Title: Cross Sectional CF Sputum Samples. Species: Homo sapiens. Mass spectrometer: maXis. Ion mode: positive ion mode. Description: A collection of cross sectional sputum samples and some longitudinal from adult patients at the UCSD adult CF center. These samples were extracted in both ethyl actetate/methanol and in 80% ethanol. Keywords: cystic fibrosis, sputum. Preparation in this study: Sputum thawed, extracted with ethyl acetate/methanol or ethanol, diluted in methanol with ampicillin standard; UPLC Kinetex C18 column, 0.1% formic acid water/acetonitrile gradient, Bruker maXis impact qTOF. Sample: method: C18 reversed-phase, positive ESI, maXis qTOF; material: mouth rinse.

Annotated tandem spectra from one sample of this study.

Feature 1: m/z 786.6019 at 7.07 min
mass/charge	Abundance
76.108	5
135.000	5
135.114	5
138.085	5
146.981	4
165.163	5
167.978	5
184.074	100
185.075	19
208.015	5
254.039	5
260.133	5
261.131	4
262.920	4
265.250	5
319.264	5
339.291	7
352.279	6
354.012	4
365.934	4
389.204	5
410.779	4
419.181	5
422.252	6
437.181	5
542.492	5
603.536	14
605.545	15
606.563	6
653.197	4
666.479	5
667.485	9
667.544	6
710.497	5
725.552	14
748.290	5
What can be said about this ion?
The ion is C44H85NO8P+. Estimated probability 0.93.
Peak formulas, by exact mass: 165.163 C12H21+; 208.015 C9H7NO3P+; 319.264 C21H35O2+; 542.492 C36H64NO2+; 603.536 C39H71O4+ loss of C5H14NO4P; 606.563 C42H72NO+ loss of C2H13O7P; 667.544 C40H76O5P+ loss of C4H9NO3; 725.552 C42H78O7P+ loss of C2H7NO

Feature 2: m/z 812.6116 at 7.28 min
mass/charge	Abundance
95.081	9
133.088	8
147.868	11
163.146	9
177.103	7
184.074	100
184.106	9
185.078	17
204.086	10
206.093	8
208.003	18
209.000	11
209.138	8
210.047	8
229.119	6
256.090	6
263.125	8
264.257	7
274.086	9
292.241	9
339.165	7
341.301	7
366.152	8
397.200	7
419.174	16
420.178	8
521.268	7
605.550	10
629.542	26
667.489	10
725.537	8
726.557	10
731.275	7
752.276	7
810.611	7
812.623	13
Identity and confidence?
phosphatidylcholine; PC 38:3; C46H86NO8P; [M+H]+.
Peak formulas, by exact mass: 204.086 C8H14NO5+; 206.093 C8H17NO3P+; 209.000 C9H6O4P+; 209.138 C9H21O5+; 229.119 C8H22O5P+; 605.550 C39H73O4+; 726.557 C45H77NO4P+ loss of CH10O4; 812.623 precursor

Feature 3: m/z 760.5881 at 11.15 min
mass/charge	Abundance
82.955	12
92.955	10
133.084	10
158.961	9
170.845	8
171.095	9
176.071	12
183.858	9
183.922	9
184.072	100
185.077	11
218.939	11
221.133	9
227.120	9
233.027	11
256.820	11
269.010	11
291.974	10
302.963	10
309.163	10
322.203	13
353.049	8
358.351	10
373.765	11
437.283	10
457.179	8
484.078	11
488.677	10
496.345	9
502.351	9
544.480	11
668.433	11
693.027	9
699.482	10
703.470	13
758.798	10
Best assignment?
Level 3: PC 34:1 | C42H82NO8P | [M+H]+. Only the total of carbons and double bonds is known.
Peak formulas, by exact mass: 176.071 C10H10NO2+; 221.133 C17H17+; 322.203 C18H28NO4+; 502.351 C23H53NO8P+

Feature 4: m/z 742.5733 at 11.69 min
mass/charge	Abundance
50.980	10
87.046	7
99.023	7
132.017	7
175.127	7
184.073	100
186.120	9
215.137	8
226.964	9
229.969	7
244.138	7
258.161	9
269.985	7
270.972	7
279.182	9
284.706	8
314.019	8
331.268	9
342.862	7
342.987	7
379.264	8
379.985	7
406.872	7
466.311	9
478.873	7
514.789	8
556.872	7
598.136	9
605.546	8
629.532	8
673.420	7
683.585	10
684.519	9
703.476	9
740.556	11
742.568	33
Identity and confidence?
[M+H]+ of PC O-34:3, C42H80NO7P (rule-based lipid annotation).
Peak formulas, by exact mass: 379.264 C26H35O2+; 605.546 C39H73O4+ loss of C3H8NO3P; 742.568 precursor

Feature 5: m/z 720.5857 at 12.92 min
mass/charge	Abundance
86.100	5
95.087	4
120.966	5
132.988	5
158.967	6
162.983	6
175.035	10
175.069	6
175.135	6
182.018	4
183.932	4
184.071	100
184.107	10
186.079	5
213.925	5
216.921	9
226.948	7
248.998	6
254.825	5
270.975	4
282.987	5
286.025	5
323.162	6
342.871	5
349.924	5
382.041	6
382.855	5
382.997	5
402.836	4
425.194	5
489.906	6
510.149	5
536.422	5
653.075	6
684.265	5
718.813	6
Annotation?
ether phosphatidylcholine; PC O-32:0; C40H82NO7P; [M+H]+.
